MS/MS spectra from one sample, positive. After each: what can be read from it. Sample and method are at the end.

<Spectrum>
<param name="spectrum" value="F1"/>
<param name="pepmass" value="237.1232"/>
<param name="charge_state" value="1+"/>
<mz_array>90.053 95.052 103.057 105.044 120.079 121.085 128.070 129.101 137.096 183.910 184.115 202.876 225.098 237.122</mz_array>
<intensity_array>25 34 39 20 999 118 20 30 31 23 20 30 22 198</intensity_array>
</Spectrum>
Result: Likely formula C12H16N2O3 ([M+H]+, ion C12H17N2O3+). Estimated probability 0.94. Observed at 109 s.
Annotated peaks: 120.079 C8H10N+ (loss of C4H7NO3) | 237.122 C12H17N2O3+ precursor

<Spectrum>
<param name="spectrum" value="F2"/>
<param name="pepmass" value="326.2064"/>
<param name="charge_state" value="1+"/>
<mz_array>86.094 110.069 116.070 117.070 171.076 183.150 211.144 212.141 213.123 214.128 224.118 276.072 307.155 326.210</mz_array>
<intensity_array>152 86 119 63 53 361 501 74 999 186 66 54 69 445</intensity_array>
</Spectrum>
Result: Likely formula C16H27N3O4 ([M+H]+, ion C16H28N3O4+). Likely class: Polypeptides. Estimated probability 0.94. Observed at 129 s.
Possible structures for C16H27N3O4 [M+H]+ (probability): Ile-Pro-Pro, CCC(C)C(N)C(=O)N1CCCC1C(=O)N1CCCC1C(=O)O: 47% | Leu-Pro-Pro, CC(C)CC(N)C(=O)N1CCCC1C(=O)N1CCCC1C(=O)O: 32% | other: 21%
Annotated peaks: 116.070 C5H10NO2+ | 117.070 C9H9+ | 171.076 C7H11N2O3+ (loss of C9H17NO) | 211.144 C11H19N2O2+ (loss of C5H9NO2) | 212.141 C15H18N+ (loss of CH10N2O4) | 213.123 C10H17N2O3+ (loss of C6H11NO) | 224.118 C14H14N3+ (loss of C2H14O4)

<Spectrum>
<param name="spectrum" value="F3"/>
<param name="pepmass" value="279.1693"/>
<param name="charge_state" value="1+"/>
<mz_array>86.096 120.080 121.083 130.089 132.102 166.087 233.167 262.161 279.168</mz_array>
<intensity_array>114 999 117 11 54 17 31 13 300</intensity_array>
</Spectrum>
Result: Neutral formula C15H22N2O3 ([M+H]+); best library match H-Phe-Leu-OH, SMILES CC(C)CC(NC(=O)C(N)Cc1ccccc1)C(=O)O. Alternative with the same formula: Phenylalanylisoleucine (CCC(C)C(NC(=O)C(N)Cc1ccccc1)C(=O)O). Observed at 173 s.
Annotated peaks: 86.096 C5H12N+ (loss of C10H11NO3) | 120.080 C8H10N+ (loss of C7H13NO3) | 132.102 C6H14NO2+ (loss of C9H9NO) | 279.168 C15H23N2O3+ precursor

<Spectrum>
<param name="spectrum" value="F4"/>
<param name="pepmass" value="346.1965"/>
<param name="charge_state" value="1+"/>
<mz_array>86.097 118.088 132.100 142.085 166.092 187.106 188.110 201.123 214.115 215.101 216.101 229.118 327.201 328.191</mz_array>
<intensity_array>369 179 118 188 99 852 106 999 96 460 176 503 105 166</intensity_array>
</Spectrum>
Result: Likely formula C15H27N3O6 ([M+H]+, ion C15H28N3O6+). Estimated probability 0.94. Observed at 158 s.
Annotated peaks: 86.097 C5H12N+ | 132.100 C6H14NO2+ | 142.085 C7H12NO2+ | 187.106 C8H15N2O3+ (loss of C7H13NO3) | 201.123 C9H17N2O3+ (loss of C6H11NO3) | 215.101 C9H15N2O4+ (loss of C6H13NO2) | 216.101 C13H14NO2+ (loss of C2H14N2O4) | 229.118 C10H17N2O4+ (loss of C5H11NO2)

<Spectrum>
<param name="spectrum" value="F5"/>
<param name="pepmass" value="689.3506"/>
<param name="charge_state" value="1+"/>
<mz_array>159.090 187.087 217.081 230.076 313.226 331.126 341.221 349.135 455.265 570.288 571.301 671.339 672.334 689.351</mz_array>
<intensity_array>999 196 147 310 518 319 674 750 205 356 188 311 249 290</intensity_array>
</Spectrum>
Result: Likely formula C33H48N6O10 ([M+H]+, ion C33H49N6O10+). Likely class: Peptidomimetics. Estimated probability 0.94. Observed at 292 s.
Possible structures for C33H48N6O10 [M+H]+ (probability): CCCCCCCCCC(=O)NC(Cc1c[nH]c2ccccc12)C(=O)NC(CC(N)=O)C(=O)NC(CC(=O)O)C(=O)NC(C(=O)O)C(C)O: 35% | CCCCCCCCCC(=O)NC(Cc1c[nH]c2ccccc12)C(=O)NC(CC(=O)O)C(=O)NC(CC(N)=O)C(=O)NC(C(=O)O)C(C)O (in silico): 4% | other: 61%
Annotated peaks: 159.090 C10H11N2+ | 187.087 C11H11N2O+ | 230.076 C8H12N3O5+ | 313.226 C20H29N2O+ | 341.221 C21H29N2O2+ | 349.135 C12H21N4O8+ | 570.288 C29H40N5O7+ (loss of C4H9NO3) | 671.339 C33H47N6O9+ (loss of H2O) | 689.351 C33H49N6O10+ precursor

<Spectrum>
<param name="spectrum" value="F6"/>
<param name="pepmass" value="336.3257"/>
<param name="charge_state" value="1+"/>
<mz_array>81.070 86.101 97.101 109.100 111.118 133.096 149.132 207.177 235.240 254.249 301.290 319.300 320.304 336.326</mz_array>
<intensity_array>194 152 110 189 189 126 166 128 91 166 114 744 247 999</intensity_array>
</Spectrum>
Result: The ion is C22H42NO+. Estimated probability 0.99. Observed at 478 s.
Annotated peaks: 81.070 C6H9+ | 97.101 C7H13+ | 109.100 C8H13+ | 149.132 C11H17+ (loss of C11H25NO) | 235.240 C17H31+ (loss of C5H11NO) | 319.300 C22H39O+ (loss of NH3) | 336.326 C22H42NO+ precursor

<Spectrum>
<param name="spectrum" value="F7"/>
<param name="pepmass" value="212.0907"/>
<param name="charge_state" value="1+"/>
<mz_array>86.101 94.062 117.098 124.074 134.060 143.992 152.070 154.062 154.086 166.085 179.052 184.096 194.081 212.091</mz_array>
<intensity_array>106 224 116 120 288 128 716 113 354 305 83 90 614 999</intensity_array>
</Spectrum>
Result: Likely formula C10H13NO4 ([M+H]+, ion C10H14NO4+). Estimated probability 0.93. Observed at 154 s.
Annotated peaks: 124.074 C7H10NO+ (loss of C3H4O3) | 134.060 C8H8NO+ (loss of C2H6O3) | 152.070 C8H10NO2+ (loss of C2H4O2) | 154.062 C8H10O3+• | 154.086 C8H12NO2+ (loss of C2H2O2) | 166.085 C9H12NO2+ (loss of CH2O2) | 184.096 C9H14NO3+ (loss of CO) | 194.081 C10H12NO3+ (loss of H2O) | 212.091 C10H14NO4+ precursor

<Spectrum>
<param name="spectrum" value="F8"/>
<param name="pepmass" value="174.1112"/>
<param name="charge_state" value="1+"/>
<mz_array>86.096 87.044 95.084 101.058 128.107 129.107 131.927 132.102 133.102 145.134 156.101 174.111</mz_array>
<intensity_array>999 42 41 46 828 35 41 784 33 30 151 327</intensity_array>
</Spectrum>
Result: The ion is C8H16NO3+. Likely class: Carboxylic acids and derivatives. Estimated probability 0.92. Observed at 162 s.
Possible structures for C8H15NO3 [M+H]+ (probability): N-acetyl-l-leucine, CC(=O)NC(CC(C)C)C(=O)O: 18% | N-Acetyl-allo-isoleucine, CCC(C)C(NC(C)=O)C(=O)O: 7% | other: 75%
Annotated peaks: 86.096 C5H12N+ (loss of C3H4O3) | 87.044 C4H7O2+ (loss of C4H9NO) | 101.058 C5H9O2+ (loss of C3H7NO) | 128.107 C7H14NO+ (loss of CH2O2) | 132.102 C6H14NO2+ (loss of C2H2O) | 156.101 C8H14NO2+ (loss of H2O) | 174.111 C8H16NO3+ precursor

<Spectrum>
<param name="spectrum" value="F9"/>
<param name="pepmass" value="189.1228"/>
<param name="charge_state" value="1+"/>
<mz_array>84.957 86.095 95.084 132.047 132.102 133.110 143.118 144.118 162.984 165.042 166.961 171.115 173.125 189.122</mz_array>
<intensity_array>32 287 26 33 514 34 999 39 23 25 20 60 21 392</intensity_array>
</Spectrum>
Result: Likely formula C8H16N2O3 ([M+H]+, ion C8H17N2O3+). Likely class: Carboxylic acids and derivatives. Estimated probability 0.98. Observed at 83 s.
Possible structures for C8H16N2O3 [M+H]+ (probability): Gly-Ile, CCC(C)C(NC(=O)CN)C(=O)O: 17% | other: 83%
Annotated peaks: 86.095 C5H12N+ (loss of C3H5NO3) | 132.102 C6H14NO2+ (loss of C2H3NO) | 143.118 C7H15N2O+ (loss of CH2O2) | 189.122 C8H17N2O3+ precursor

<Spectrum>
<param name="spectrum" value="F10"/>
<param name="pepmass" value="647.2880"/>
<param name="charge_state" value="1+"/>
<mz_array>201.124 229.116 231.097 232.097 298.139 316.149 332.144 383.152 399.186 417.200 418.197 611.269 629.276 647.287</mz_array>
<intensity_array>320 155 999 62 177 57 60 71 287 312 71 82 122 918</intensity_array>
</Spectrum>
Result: Likely formula C26H42N6O13 ([M+H]+, ion C26H43N6O13+). Likely class: Polypeptides. Estimated probability 0.94. Observed at 142 s.
Possible structures for C26H42N6O13 [M+H]+ (probability): CC(C)CC(NC(=O)C(N)CC(=O)O)C(=O)NC(CO)C(=O)NC(C(=O)N1CCCC1C(=O)NC(CC(=O)O)C(=O)O)C(C)O (in silico): 11% | other: 89%
Annotated peaks: 201.124 C9H17N2O3+ | 232.097 C13H14NO3+ | 298.139 C13H20N3O5+ | 316.149 C13H22N3O6+ | 417.200 C22H29N2O6+ | 418.197 C21H28N3O6+ | 629.276 C26H41N6O12+ (loss of H2O) | 647.287 C26H43N6O13+ precursor

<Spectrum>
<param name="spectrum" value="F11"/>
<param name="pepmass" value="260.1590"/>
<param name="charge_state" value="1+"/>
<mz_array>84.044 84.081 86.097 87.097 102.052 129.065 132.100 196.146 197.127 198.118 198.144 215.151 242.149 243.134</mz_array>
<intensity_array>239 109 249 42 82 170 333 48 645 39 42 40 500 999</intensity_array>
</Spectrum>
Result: Likely formula C11H21N3O4 ([M+H]+, ion C11H22N3O4+). Likely class: Carboxylic acids and derivatives. Estimated probability 0.96. Observed at 94 s.
Annotated peaks: 84.044 C4H6NO+ (loss of C7H16N2O3) | 84.081 C5H10N+ (loss of C6H12N2O4) | 86.097 C5H12N+ (loss of C6H10N2O4) | 129.065 C5H9N2O2+ (loss of C6H13NO2) | 197.127 C10H17N2O2+ (loss of CH5NO2) | 242.149 C11H20N3O3+ (loss of H2O) | 243.134 C11H19N2O4+ (loss of NH3)

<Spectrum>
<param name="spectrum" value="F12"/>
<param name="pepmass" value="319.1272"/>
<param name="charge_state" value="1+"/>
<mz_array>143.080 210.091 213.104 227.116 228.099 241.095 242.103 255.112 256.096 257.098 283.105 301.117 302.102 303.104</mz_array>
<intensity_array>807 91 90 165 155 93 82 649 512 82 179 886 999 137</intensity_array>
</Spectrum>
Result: The ion is C16H19N2O5+. Estimated probability 0.99. Observed at 197 s.
Possible structures for C16H18N2O5 [M+H]+ (probability): C=CC1=C(C)C(=O)NC1(O)C=C1NC(=O)C(CCC(=O)O)=C1C: 18% | C=CC1=C(C)C(O)(C=C2NC(=O)C(CCC(=O)O)=C2C)NC1=O: 7% | C=CC1=C(C)C(=O)NC1=CC1(O)NC(=O)C(CCC(=O)O)=C1C: 6% | C=CC1=C(C)C(=CC2(O)NC(=O)C(CCC(=O)O)=C2C)NC1=O: 4% | other: 65%
Annotated peaks: 143.080 C6H11N2O2+ (loss of C10H8O3) | 210.091 C14H12NO+ (loss of C2H7NO4) | 227.116 C14H15N2O+ (loss of C2H4O4) | 228.099 C11H16O5+• | 241.095 C14H13N2O2+ (loss of C2H6O3) | 255.112 C15H15N2O2+ (loss of CH2O2 + H2O) | 256.096 C15H14NO3+ (loss of CH5NO2) | 283.105 C16H15N2O3+ (loss of 2 H2O) | 301.117 C16H17N2O4+ (loss of H2O) | 302.102 C16H16NO5+ (loss of NH3)

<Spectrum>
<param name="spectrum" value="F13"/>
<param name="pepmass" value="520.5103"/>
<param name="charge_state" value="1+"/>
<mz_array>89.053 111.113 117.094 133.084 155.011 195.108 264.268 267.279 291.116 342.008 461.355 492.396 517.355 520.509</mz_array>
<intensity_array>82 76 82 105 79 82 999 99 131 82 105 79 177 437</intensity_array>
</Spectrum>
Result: ceramide; Cer 18:1;O2/16:0; C34H67NO3; [M+H-H2O]+. Double-bond positions are not determined. Observed at 521 s.
Annotated peaks: 264.268 C18H34N+ | 520.509 C34H66NO2+ precursor

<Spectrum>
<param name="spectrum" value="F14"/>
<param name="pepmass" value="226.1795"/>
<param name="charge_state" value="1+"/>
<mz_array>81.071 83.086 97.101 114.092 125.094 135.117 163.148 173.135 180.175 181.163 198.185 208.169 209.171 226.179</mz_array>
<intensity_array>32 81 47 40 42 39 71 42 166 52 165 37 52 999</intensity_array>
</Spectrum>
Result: The ion is C13H24NO2+. Estimated probability 0.99. Observed at 253 s.
Annotated peaks: 83.086 C6H11+ (loss of C7H13NO2) | 97.101 C7H13+ (loss of C6H11NO2) | 114.092 C6H12NO+ (loss of C7H12O) | 163.148 C12H19+ (loss of CH5NO2) | 180.175 C12H22N+ (loss of CH2O2) | 198.185 C12H24NO+ (loss of CO) | 208.169 C13H22NO+ (loss of H2O) | 226.179 C13H24NO2+ precursor

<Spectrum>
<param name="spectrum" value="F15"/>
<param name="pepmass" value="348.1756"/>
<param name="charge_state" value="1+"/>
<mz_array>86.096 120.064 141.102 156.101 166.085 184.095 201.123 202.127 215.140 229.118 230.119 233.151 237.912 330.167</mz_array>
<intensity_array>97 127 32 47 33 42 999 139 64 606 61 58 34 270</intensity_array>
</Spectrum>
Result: Likely formula C14H25N3O7 ([M+H]+, ion C14H26N3O7+). Estimated probability 0.93. Observed at 111 s.
Possible structures for C14H25N3O7 [M+H]+ (probability): Asp-Leu-Thr, CC(C)CC(NC(=O)C(N)CC(=O)O)C(=O)NC(C(=O)O)C(C)O: 19% | Asp-Ile-Thr, CCC(C)C(NC(=O)C(N)CC(=O)O)C(=O)NC(C(=O)O)C(C)O: 13% | other: 68%
Annotated peaks: 86.096 C5H12N+ | 120.064 C4H10NO3+ | 156.101 C8H14NO2+ (loss of C6H12N2O5) | 201.123 C9H17N2O3+ (loss of C5H9NO4) | 229.118 C10H17N2O4+ (loss of C4H9NO3)

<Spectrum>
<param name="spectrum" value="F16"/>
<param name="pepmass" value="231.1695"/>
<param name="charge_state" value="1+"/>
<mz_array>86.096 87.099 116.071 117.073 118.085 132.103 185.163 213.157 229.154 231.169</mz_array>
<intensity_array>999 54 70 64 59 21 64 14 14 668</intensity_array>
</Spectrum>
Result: The ion is C11H23N2O3+. Estimated probability 1.00. Observed at 128 s.
Annotated peaks: 86.096 C5H12N+ (loss of C6H11NO3) | 116.071 C5H10NO2+ (loss of C6H13NO) | 118.085 C5H12NO2+ (loss of C6H11NO) | 185.163 C10H21N2O+ (loss of CH2O2) | 231.169 C11H23N2O3+ precursor

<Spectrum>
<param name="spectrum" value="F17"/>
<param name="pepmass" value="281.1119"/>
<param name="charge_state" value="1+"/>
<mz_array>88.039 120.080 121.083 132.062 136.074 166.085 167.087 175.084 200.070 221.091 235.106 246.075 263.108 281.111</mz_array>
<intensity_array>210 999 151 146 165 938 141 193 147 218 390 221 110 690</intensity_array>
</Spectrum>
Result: Formula C13H16N2O5, ion [M+H]+. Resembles Asp-Phe (NC(CC(=O)O)C(O)=NC(Cc1ccccc1)C(=O)O) but not peak for peak; possibly an isomer. Belongs to Organic acids and derivatives / Carboxylic acids and derivatives. Observed at 127 s.
Annotated peaks: 88.039 C3H6NO2+ (loss of C10H11NO3) | 120.080 C8H10N+ (loss of C5H7NO5) | 166.085 C9H12NO2+ (loss of C4H5NO3) | 200.070 C12H10NO2+ (loss of CH7NO3) | 221.091 C11H13N2O3+ (loss of C2H4O2) | 235.106 C12H15N2O3+ (loss of CH2O2) | 246.075 C13H12NO4+ (loss of H2O + NH3) | 281.111 C13H17N2O5+ precursor

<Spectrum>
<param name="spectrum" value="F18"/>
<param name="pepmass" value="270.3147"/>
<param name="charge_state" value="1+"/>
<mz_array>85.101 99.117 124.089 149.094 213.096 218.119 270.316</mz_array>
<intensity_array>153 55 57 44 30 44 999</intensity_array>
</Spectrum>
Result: The ion is C18H40N+. Likely class: Organonitrogen compounds. Estimated probability 1.00. Observed at 523 s.
Annotated peaks: 85.101 C6H13+ (loss of C12H27N) | 99.117 C7H15+ (loss of C11H25N) | 270.316 C18H40N+ precursor

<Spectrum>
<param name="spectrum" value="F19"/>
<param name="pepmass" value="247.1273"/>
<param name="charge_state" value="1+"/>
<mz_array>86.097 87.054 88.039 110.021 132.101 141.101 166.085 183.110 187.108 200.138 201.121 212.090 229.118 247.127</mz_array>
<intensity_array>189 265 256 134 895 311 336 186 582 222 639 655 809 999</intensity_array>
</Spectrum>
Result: Formula C10H18N2O5, ion [M+H]+. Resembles aspartylleucine (CC(C)CC(NC(=O)C(N)CC(=O)O)C(=O)O) but not peak for peak; possibly an isomer. (Carboxylic acids and derivatives). Observed at 86 s.
Annotated peaks: 86.097 C5H12N+ (loss of C5H7NO5) | 87.054 C3H7N2O+ (loss of C7H12O4) | 88.039 C3H6NO2+ (loss of C7H13NO3) | 132.101 C6H14NO2+ (loss of C4H5NO3) | 141.101 C7H13N2O+ (loss of C3H6O4) | 166.085 C9H12NO2+ (loss of CH7NO3) | 212.090 C10H14NO4+ (loss of H2O + NH3) | 229.118 C10H17N2O4+ (loss of H2O) | 247.127 C10H19N2O5+ precursor

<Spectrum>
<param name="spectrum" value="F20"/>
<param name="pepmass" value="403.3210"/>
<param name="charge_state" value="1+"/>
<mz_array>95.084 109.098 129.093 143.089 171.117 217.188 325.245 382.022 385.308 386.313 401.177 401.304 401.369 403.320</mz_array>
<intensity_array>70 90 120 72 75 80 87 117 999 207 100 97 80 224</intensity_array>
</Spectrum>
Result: The ion is C26H43O3+. Estimated probability 0.93. Observed at 280 s.
Annotated peaks: 385.308 C26H41O2+ (loss of H2O) | 403.320 C26H43O3+ precursor

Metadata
Sample origin: Homo sapiens
Mass spectrometer: maXis
Study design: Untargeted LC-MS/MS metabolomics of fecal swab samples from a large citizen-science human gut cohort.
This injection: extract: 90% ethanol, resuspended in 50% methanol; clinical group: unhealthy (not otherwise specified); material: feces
Title: AmericanGut3K dataset
Tags: Fecal
